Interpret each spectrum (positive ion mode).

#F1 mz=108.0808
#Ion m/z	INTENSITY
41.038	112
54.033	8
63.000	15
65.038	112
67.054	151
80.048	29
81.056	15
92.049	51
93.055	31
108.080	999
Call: [M+H]+ of 2,6-Dimethylpyridine (C7H9N); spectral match. Cc1cccc(C)n1.
Peak formulas, by exact mass: m/z 108.080 C7H10N+ precursor | m/z 92.049 C6H6N+ loss of CH4 | m/z 67.054 C5H7+ loss of C2H3N | m/z 65.038 C5H5+ loss of C2H5N | m/z 41.038 C3H5+ loss of C4H5N

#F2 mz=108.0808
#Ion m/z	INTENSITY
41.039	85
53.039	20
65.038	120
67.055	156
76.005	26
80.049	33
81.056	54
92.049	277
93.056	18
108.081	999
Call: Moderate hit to 2,6-Dimethylpyridine, Cc1cccc(C)n1; C7H9N as [M+H]+. The formula is firmer than the structure.
Peak formulas, by exact mass: m/z 108.081 C7H10N+ precursor | m/z 92.049 C6H6N+ loss of CH4 | m/z 80.049 C5H6N+ loss of C2H4 | m/z 67.055 C5H7+ loss of C2H3N | m/z 65.038 C5H5+ loss of C2H5N | m/z 41.039 C3H5+ loss of C4H5N

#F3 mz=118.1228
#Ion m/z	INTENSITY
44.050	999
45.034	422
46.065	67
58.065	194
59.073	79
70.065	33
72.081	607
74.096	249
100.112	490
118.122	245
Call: Putatively N,N-Diethylethanolamine (C6H15NO, [M+H]+): CCN(CC)CCO.
Peak formulas, by exact mass: m/z 118.122 C6H16NO+ precursor | m/z 100.112 C6H14N+ loss of H2O | m/z 74.096 C4H12N+ loss of C2H4O | m/z 72.081 C4H10N+ loss of C2H6O | m/z 70.065 C4H8N+ loss of C2H8O | m/z 58.065 C3H8N+ loss of C3H8O | m/z 46.065 C2H8N+ loss of C4H8O | m/z 45.034 C2H5O+ loss of C4H11N | m/z 44.050 C2H6N+ loss of C4H10O

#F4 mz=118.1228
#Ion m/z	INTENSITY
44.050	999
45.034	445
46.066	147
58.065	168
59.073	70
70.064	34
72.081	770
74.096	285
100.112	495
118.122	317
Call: N,N-Diethylethanolamine, C6H15NO, [M+H]+, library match (level 2). SMILES CCN(CC)CCO.
Peak formulas, by exact mass: m/z 118.122 C6H16NO+ precursor | m/z 100.112 C6H14N+ loss of H2O | m/z 74.096 C4H12N+ loss of C2H4O | m/z 72.081 C4H10N+ loss of C2H6O | m/z 70.064 C4H8N+ loss of C2H8O | m/z 58.065 C3H8N+ loss of C3H8O | m/z 46.066 C2H8N+ loss of C4H8O | m/z 45.034 C2H5O+ loss of C4H11N | m/z 44.050 C2H6N+ loss of C4H10O

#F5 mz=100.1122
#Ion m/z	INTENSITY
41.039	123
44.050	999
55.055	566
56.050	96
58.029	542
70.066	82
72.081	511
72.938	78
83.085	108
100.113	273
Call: C6H14N+; most likely C6H13N as [M+H]+. No structure assigned.
Peak formulas, by exact mass: m/z 83.085 C6H11+ loss of NH3 | m/z 72.081 C4H10N+ loss of C2H4 | m/z 56.050 C3H6N+ loss of C3H8 | m/z 55.055 C4H7+ loss of C2H7N | m/z 44.050 C2H6N+ loss of C4H8 | m/z 41.039 C3H5+ loss of C3H9N
Chance of each structure for C6H13N [M+H]+: CC1CCCCN1, p=0.13 | Cyclohexylamine, NC1CCCCC1, p=0.06 | 2,5-dimethylpyrrolidine, CC1CCC(C)N1, p=0.03 | not listed, p=0.78

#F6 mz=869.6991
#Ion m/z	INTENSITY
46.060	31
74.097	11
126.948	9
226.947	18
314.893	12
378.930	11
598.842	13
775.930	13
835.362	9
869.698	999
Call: Not annotated.

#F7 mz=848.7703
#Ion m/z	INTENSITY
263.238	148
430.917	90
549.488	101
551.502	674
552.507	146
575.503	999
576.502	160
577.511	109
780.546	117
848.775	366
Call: Lipid: TG 50:2 (C53H98O6, [M+NH4]+).
Peak formulas, by exact mass: m/z 848.775 C53H102NO6+ precursor | m/z 575.503 C37H67O4+ | m/z 551.502 C35H67O4+ | m/z 549.488 C35H65O4+

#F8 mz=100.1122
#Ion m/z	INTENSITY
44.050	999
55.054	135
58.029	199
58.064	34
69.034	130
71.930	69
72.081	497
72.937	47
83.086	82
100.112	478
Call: C6H14N+; most likely C6H13N as [M+H]+. No structure assigned.
Peak formulas, by exact mass: m/z 100.112 C6H14N+ precursor | m/z 83.086 C6H11+ loss of NH3 | m/z 72.081 C4H10N+ loss of C2H4 | m/z 55.054 C4H7+ loss of C2H7N | m/z 44.050 C2H6N+ loss of C4H8
Chance of each structure for C6H13N [M+H]+: CC1CCCCN1, p=0.13 | Cyclohexylamine, NC1CCCCC1, p=0.06 | 2,5-dimethylpyrrolidine, CC1CCC(C)N1, p=0.03 | not listed, p=0.78

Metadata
Organism: Homo sapiens
Instrument: 6545 Q-TOF LC/MS
Project: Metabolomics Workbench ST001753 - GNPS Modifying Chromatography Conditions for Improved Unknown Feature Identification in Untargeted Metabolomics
Tags: GNPS
